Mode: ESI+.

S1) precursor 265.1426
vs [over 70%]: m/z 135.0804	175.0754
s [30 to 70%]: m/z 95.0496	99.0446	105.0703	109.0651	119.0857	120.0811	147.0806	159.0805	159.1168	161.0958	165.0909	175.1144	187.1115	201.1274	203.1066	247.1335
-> Not annotated. It comes off at 1.7 min.

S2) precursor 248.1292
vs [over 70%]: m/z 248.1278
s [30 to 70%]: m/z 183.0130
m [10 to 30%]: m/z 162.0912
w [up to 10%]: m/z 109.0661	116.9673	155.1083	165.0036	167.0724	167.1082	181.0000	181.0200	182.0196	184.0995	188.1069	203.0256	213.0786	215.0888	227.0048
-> Unknown. It comes off at 1.0 min.

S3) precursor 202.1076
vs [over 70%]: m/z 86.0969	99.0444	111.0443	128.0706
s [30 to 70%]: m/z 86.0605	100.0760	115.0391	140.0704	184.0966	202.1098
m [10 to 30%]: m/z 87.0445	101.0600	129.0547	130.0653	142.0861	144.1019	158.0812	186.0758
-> No annotation. It comes off at 0.5 min.

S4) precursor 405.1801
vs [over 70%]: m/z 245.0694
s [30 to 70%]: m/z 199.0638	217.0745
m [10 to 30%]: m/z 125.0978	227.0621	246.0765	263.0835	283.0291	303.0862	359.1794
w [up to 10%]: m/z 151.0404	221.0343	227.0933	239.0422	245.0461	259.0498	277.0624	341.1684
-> Not annotated. It comes off at 1.2 min.

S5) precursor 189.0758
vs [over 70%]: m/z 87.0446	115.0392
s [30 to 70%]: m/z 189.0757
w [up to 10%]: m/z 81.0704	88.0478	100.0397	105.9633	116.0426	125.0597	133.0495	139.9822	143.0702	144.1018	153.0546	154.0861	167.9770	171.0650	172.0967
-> The ion is C8H13O5+. Estimated probability 0.99. It comes off at 0.7 min.
Assigned peaks: 189.0757 C8H13O5+ precursor; 171.0650 C8H11O4+ (loss of H2O); 153.0546 C8H9O3+ (loss of 2 H2O); 143.0702 C7H11O3+ (loss of CH2O2); 133.0495 C5H9O4+ (loss of C3H4O); 125.0597 C7H9O2+ (loss of CH2O2 + H2O); 115.0392 C5H7O3+ (loss of C3H6O2); 87.0446 C4H7O2+ (loss of C4H6O3)

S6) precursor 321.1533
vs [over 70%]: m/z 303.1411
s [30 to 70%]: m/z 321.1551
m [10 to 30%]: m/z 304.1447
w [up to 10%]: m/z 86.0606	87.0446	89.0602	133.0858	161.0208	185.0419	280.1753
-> Not annotated. It comes off at 1.7 min.

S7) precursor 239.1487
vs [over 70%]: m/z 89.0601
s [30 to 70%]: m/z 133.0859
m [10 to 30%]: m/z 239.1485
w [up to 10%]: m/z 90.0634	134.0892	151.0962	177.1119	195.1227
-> The ion is C10H23O6+. May be an in-source fragment. Estimated probability 1.00. It comes off at 1.2 min.
Assigned peaks: 239.1485 C10H23O6+ precursor; 177.1119 C8H17O4+ (loss of C2H6O2); 89.0601 C4H9O2+ (loss of C6H14O4)

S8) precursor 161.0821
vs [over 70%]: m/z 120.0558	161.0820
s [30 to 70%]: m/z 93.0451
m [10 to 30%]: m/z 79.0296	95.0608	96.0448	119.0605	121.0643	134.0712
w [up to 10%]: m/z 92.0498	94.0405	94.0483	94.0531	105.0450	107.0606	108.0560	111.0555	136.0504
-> The ion is C8H9N4+. Estimated probability 0.97. It comes off at 0.3 min.
Assigned peaks: 161.0820 C8H9N4+ precursor; 134.0712 C7H8N3+ (loss of HCN); 121.0643 C6H7N3+•; 120.0558 C6H6N3+ (loss of C2H3N); 119.0605 C7H7N2+ (loss of CH2N2); 108.0560 C5H6N3+ (loss of C3H3N); 107.0606 C6H7N2+ (loss of C2H2N2); 105.0450 C6H5N2+ (loss of C2H4N2); 95.0608 C5H7N2+ (loss of C3H2N2); 93.0451 C5H5N2+ (loss of C3H4N2); 92.0498 C6H6N+ (loss of C2H3N3); 79.0296 C4H3N2+ (loss of C4H6N2)

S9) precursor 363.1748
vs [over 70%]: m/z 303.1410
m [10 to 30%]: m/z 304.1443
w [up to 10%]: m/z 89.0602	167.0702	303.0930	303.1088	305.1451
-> No annotation. It comes off at 1.6 min.

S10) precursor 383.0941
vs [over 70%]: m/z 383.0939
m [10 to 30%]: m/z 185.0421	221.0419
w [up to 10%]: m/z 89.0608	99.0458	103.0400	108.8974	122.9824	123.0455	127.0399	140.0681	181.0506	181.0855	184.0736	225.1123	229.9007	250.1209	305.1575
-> Ion C15H20NaO10+, likely [M+Na]+ of C15H20O10; structure open. Estimated probability 0.95. It comes off at 1.4 min.
Assigned peaks: 383.0939 C15H20NaO10+ precursor; 225.1123 C12H17O4+ (loss of C3H3NaO6); 221.0419 C9H10NaO5+ (loss of C6H10O5); 185.0421 C6H10NaO5+ (loss of C9H10O5); 181.0855 C10H13O3+; 181.0506 C9H9O4+; 127.0399 C6H7O3+; 103.0400 C4H7O3+; 89.0608 C4H9O2+
Possible structures for C15H20O10 [M+Na]+ (probability): Benzoic acid + 1O, 2MeO, O-Hex, COc1cc(C(=O)OC2OC(CO)C(O)C(O)C2O)cc(OC)c1O: 0.10; Glucosyringic acid, COc1cc(C(=O)O)cc(OC)c1OC1OC(CO)C(O)C(O)C1O: 0.08; something else: 0.82

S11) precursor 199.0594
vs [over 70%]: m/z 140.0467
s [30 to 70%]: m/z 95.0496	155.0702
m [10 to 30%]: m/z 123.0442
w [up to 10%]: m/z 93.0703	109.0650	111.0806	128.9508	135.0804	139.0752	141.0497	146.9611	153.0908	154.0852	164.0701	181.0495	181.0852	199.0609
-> [M+H]+ of C9H10O5. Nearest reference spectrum Syringic acid, COc1cc(C(=O)O)cc(OC)c1O; the fit is partial, so an isomer is as likely. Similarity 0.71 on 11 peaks. It comes off at 1.3 min.
Assigned peaks: 199.0609 C9H11O5+ precursor; 181.0495 C9H9O4+ (loss of H2O); 155.0702 C8H11O3+ (loss of CO2); 140.0467 C7H8O3+•; 123.0442 C7H7O2+ (loss of C2H4O3); 95.0496 C6H7O+ (loss of C3H4O4)

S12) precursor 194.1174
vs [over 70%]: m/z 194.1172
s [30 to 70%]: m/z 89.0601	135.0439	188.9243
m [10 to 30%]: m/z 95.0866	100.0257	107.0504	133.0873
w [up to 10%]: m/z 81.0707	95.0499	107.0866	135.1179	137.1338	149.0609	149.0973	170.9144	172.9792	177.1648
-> The ion is C11H16NO2+. Estimated probability 0.99. It comes off at 0.1 min.
Assigned peaks: 194.1172 C11H16NO2+ precursor; 149.0973 C10H13O+ (loss of CH3NO); 149.0609 C9H9O2+ (loss of C2H7N); 135.1179 C10H15+ (loss of CHNO2); 135.0439 C8H7O2+ (loss of C3H9N); 107.0866 C8H11+ (loss of C3H5NO2); 95.0866 C7H11+ (loss of C4H5NO2); 95.0499 C6H7O+ (loss of C5H9NO); 81.0707 C6H9+ (loss of C5H7NO2)

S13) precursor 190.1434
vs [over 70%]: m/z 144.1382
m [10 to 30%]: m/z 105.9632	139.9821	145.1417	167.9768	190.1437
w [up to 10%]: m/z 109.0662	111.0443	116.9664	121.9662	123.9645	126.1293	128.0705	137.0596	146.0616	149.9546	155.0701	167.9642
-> Ion C9H20NO3+, likely [M+H]+ of C9H19NO3; structure open. Estimated probability 0.98. It comes off at 0.9 min.
Assigned peaks: 190.1437 C9H20NO3+ precursor; 144.1382 C8H18NO+ (loss of CH2O2); 128.0705 C6H10NO2+ (loss of C3H10O)
Possible structures for C9H19NO3 [M+H]+ (probability): CCC(C)C(NC(C)CO)C(=O)O: 0.10; CC(C)CC(NC(C)CO)C(=O)O: 0.04; something else: 0.86

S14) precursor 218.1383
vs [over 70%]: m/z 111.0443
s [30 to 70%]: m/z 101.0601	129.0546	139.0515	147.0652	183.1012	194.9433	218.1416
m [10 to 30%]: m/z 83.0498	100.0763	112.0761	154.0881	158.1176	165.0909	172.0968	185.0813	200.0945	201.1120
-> No confident match or formula. It comes off at 1.2 min.

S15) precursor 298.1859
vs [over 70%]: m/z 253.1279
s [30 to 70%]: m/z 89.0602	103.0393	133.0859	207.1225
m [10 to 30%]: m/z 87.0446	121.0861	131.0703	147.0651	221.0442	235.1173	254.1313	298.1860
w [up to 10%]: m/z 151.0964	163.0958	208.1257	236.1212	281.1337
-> Ion C12H28NO7+, likely [M+NH4]+ of C12H24O7; structure open. Estimated probability 0.97. It comes off at 1.5 min.
Assigned peaks: 298.1860 C12H28NO7+ precursor; 253.1279 C10H21O7+ (loss of C2H7N); 235.1173 C10H19O6+ (loss of C2H9NO); 207.1225 C9H19O5+ (loss of C3H9NO2); 151.0964 C6H15O4+ (loss of C6H13NO3); 147.0651 C6H11O4+ (loss of C6H17NO3); 131.0703 C6H11O3+ (loss of C6H17NO4); 121.0861 C5H13O3+ (loss of C7H15NO4); 103.0393 C4H7O3+ (loss of C8H21NO4); 89.0602 C4H9O2+; 87.0446 C4H7O2+
Possible structures for C12H24O7 [M+NH4]+ (probability): CCOC(=O)COCCOCCOCCOCCO: 0.48; something else: 0.52

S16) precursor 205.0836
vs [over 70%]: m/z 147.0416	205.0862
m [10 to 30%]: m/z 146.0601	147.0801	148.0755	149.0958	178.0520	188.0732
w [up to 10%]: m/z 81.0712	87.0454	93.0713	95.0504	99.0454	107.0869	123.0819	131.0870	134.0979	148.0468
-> No confident match or formula. It comes off at 1.6 min.

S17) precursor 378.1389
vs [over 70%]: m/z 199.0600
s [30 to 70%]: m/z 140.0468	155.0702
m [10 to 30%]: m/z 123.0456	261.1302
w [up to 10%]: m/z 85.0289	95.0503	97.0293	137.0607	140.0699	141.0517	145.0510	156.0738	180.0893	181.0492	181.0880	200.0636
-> Glucosyringic acid, COc1cc(C(=O)O)cc(OC)c1OC1OC(CO)C(O)C(O)C1O or a close isomer (C15H20O10, [M+NH4]+). Estimated probability 0.94. It comes off at 1.4 min.
Assigned peaks: 199.0600 C9H11O5+ (loss of C6H13NO5); 181.0492 C9H9O4+ (loss of C6H15NO6); 155.0702 C8H11O3+; 140.0468 C7H8O3+•; 85.0289 C4H5O2+
Possible structures for C15H20O10 [M+NH4]+ (probability): Glucosyringic acid, COc1cc(C(=O)O)cc(OC)c1OC1OC(CO)C(O)C(O)C1O: 0.40; Benzoic acid + 1O, 2MeO, O-Hex, COc1cc(C(=O)OC2OC(CO)C(O)C(O)C2O)cc(OC)c1O: 0.12; something else: 0.48

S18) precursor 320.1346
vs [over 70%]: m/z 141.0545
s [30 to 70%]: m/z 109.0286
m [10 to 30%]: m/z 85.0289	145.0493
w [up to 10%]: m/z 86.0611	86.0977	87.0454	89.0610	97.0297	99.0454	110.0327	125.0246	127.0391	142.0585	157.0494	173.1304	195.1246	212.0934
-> Ion C13H22NO8+, likely [M+NH4]+ of C13H18O8; structure open. Estimated probability 0.97. It comes off at 0.6 min.
Assigned peaks: 157.0494 C7H9O4+ (loss of C6H13NO4); 145.0493 C6H9O4+ (loss of C7H13NO4); 141.0545 C7H9O3+ (loss of C6H13NO5); 127.0391 C6H7O3+ (loss of C7H15NO5); 109.0286 C6H5O2+; 85.0289 C4H5O2+
Possible structures for C13H18O8 [M+NH4]+ (probability): Methoxybenzenediol + O-Hex, COc1cc(O)ccc1OC1OC(CO)C(O)C(O)C1O: 0.26; COc1cc(O)cc(OC2OC(CO)C(O)C(O)C2O)c1: 0.13; Tachioside, COc1cc(OC2OC(CO)C(O)C(O)C2O)ccc1O: 0.12; COc1ccc(O)c(OC2OC(CO)C(O)C(O)C2O)c1: 0.07; COc1c(O)cccc1OC1OC(CO)C(O)C(O)C1O: 0.06; something else: 0.36

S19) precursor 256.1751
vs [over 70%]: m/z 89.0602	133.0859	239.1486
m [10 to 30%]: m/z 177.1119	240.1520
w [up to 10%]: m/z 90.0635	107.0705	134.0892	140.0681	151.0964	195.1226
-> [M+NH4]+ of C10H22O6: pentaethylene glycol, OCCOCCOCCOCCOCCO. Estimated probability 0.91. It comes off at 1.1 min.
Assigned peaks: 239.1486 C10H23O6+ (loss of NH3); 195.1226 C8H19O5+ (piece *OCCOCCOCCOCCO); 177.1119 C8H17O4+ (piece *CCOCCOCCOCCO); 151.0964 C6H15O4+ (piece *OCCOCCOCCO); 89.0602 C4H9O2+ (piece *CCOCCO)
Possible structures for C10H22O6 [M+NH4]+ (probability): pentaethylene glycol, OCCOCCOCCOCCOCCO: 0.91; something else: 0.09

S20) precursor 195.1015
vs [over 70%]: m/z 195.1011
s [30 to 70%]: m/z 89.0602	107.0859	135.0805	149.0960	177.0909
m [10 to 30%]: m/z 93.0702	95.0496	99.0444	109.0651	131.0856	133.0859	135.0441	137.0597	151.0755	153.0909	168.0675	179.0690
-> The ion is C11H15O3+. Estimated probability 1.00. It comes off at 1.6 min.
Assigned peaks: 195.1011 C11H15O3+ precursor; 177.0909 C11H13O2+ (loss of H2O); 153.0909 C9H13O2+ (loss of C2H2O); 151.0755 C9H11O2+ (loss of C2H4O); 149.0960 C10H13O+ (loss of CH2O2); 137.0597 C8H9O2+ (loss of C3H6O); 135.0805 C9H11O+ (loss of C2H4O2); 135.0441 C8H7O2+ (loss of C3H8O); 131.0856 C10H11+ (loss of CH2O2 + H2O); 109.0651 C7H9O+ (loss of C4H6O2); 107.0859 C8H11+ (loss of C3H4O3); 99.0444 C5H7O2+ (loss of C6H8O); 95.0496 C6H7O+ (loss of C5H8O2); 93.0702 C7H9+ (loss of C4H6O3)

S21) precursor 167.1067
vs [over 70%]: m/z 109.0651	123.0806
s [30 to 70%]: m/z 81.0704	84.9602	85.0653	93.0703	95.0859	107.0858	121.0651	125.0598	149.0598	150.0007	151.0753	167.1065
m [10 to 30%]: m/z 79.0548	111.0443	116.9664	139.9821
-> Ion C10H15O2+, likely [M+H]+ of C10H14O2; structure open. Estimated probability 0.91. It comes off at 1.5 min.
Assigned peaks: 167.1065 C10H15O2+ precursor; 151.0753 C9H11O2+ (loss of CH4); 125.0598 C7H9O2+ (loss of C3H6); 123.0806 C8H11O+ (loss of C2H4O); 121.0651 C8H9O+ (loss of C2H6O); 111.0443 C6H7O2+ (loss of C4H8); 109.0651 C7H9O+ (loss of C3H6O); 107.0858 C8H11+ (loss of C2H4O2); 95.0859 C7H11+ (loss of C3H4O2); 93.0703 C7H9+ (loss of C3H6O2); 85.0653 C5H9O+ (loss of C5H6O); 81.0704 C6H9+ (loss of C4H6O2); 79.0548 C6H7+ (loss of C4H8O2)

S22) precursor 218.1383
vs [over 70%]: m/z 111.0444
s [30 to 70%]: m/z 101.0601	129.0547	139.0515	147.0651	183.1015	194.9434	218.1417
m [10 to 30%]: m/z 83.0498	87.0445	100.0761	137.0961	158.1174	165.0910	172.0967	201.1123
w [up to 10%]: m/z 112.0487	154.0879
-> Unassigned. It comes off at 1.3 min.

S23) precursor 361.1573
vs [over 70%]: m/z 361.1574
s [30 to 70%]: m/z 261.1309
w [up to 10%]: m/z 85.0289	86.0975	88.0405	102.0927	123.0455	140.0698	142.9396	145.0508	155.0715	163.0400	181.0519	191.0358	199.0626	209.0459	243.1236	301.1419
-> Unknown. It comes off at 0.8 min.

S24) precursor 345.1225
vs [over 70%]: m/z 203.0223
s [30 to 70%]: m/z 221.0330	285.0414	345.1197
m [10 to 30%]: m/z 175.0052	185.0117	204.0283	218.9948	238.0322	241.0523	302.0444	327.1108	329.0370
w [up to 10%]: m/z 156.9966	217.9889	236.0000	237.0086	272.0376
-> No annotation. It comes off at 1.1 min.

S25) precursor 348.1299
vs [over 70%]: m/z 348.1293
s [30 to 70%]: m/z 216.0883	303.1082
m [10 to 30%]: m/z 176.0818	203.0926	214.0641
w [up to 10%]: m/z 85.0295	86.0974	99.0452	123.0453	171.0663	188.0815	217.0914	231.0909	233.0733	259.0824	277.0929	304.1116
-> Kinetin Riboside, OCC1OC(n2cnc3c(NCc4ccco4)ncnc32)C(O)C1O or a close isomer (C15H17N5O5, [M+H]+). Estimated probability 0.91. It comes off at 0.6 min.
Assigned peaks: 348.1293 C15H18N5O5+ precursor; 303.1082 C14H15N4O4+ (loss of CH3NO); 277.0929 C12H13N4O4+ (loss of C3H5NO); 259.0824 C12H11N4O3+ (loss of C3H7NO2); 216.0883 C10H10N5O+ (loss of C5H8O4); 188.0815 C10H10N3O+ (loss of C5H8N2O4); 176.0818 C9H10N3O+ (loss of C6H8N2O4); 99.0452 C5H7O2+; 86.0974 C5H12N+
Possible structures for C15H17N5O5 [M+H]+ (probability): Kinetin Riboside, OCC1OC(n2cnc3c(NCc4ccco4)ncnc32)C(O)C1O: 0.48; CC#Cc1nc(N)c2c(C(N)=O)cn(C3OC(CO)C(O)C3O)c2n1: 0.06; something else: 0.46

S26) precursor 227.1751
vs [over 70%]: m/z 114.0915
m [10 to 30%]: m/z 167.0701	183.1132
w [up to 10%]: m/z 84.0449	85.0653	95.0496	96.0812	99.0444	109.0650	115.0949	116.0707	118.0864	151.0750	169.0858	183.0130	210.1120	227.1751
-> The ion is C12H23N2O2+. Estimated probability 0.92. It comes off at 1.2 min.
Assigned peaks: 227.1751 C12H23N2O2+ precursor; 183.1132 C9H15N2O2+ (loss of C3H8); 118.0864 C5H12NO2+ (loss of C7H11N); 114.0915 C6H12NO+ (loss of C6H11NO); 84.0449 C4H6NO+ (loss of C8H17NO)

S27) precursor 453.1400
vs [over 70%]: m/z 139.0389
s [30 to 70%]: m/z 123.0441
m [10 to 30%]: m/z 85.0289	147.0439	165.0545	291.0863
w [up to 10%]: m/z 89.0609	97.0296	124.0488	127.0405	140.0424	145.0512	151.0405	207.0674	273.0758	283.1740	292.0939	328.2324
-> Ion C21H25O11+, likely [M+H]+ of C21H24O11; structure open. Likely class: Flavonoids. Estimated probability 0.99. It comes off at 1.6 min.
Assigned peaks: 291.0863 C15H15O6+ (loss of C6H10O5); 273.0758 C15H13O5+ (loss of C6H12O6); 165.0545 C9H9O3+; 147.0439 C9H7O2+; 139.0389 C7H7O3+; 123.0441 C7H7O2+; 85.0289 C4H5O2+
Possible structures for C21H24O11 [M+H]+ (probability): Catechin 7-O-glucopyranoside, OCC1OC(Oc2cc(O)c3c(c2)OC(c2ccc(O)c(O)c2)C(O)C3)C(O)C(O)C1O: 0.50; Catechin-5-O-glucoside, OCC1OC(Oc2cc(O)cc3c2CC(O)C(c2ccc(O)c(O)c2)O3)C(O)C(O)C1O: 0.17; Catechin 4'-O-glucopyranoside, OCC1OC(Oc2ccc(C3Oc4cc(O)cc(O)c4CC3O)cc2O)C(O)C(O)C1O: 0.07; Catechin 3'-glucoside, OCC1OC(Oc2cc(C3Oc4cc(O)cc(O)c4CC3O)ccc2O)C(O)C(O)C1O: 0.05; something else: 0.21

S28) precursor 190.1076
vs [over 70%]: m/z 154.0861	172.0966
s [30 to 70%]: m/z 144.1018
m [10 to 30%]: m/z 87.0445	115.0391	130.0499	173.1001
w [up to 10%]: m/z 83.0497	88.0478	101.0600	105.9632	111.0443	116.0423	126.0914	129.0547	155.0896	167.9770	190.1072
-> The ion is C8H16NO4+. Estimated probability 1.00. It comes off at 0.6 min.
Assigned peaks: 190.1072 C8H16NO4+ precursor; 172.0966 C8H14NO3+ (loss of H2O); 154.0861 C8H12NO2+ (loss of 2 H2O); 144.1018 C7H14NO2+ (loss of CH2O2); 130.0499 C5H8NO3+ (loss of C3H8O); 129.0547 C6H9O3+ (loss of C2H7NO); 126.0914 C7H12NO+ (loss of CH2O2 + H2O); 115.0391 C5H7O3+ (loss of C3H9NO); 111.0443 C6H7O2+ (loss of C2H9NO2); 101.0600 C5H9O2+ (loss of C3H7NO2); 87.0445 C4H7O2+ (loss of C4H9NO2)

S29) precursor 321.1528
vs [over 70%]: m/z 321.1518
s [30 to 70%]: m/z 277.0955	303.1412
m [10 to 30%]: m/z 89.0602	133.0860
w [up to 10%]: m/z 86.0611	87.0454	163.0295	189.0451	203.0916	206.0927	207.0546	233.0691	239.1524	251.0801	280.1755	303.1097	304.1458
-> Not annotated. It comes off at 1.5 min.

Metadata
Listed for the study as a whole: Homo sapiens, environmental samples
Instrument: Orbitrap (Q-Exactive)
Study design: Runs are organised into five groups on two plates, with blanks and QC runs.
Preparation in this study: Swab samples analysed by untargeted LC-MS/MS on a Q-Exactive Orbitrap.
Material: swab
MassIVE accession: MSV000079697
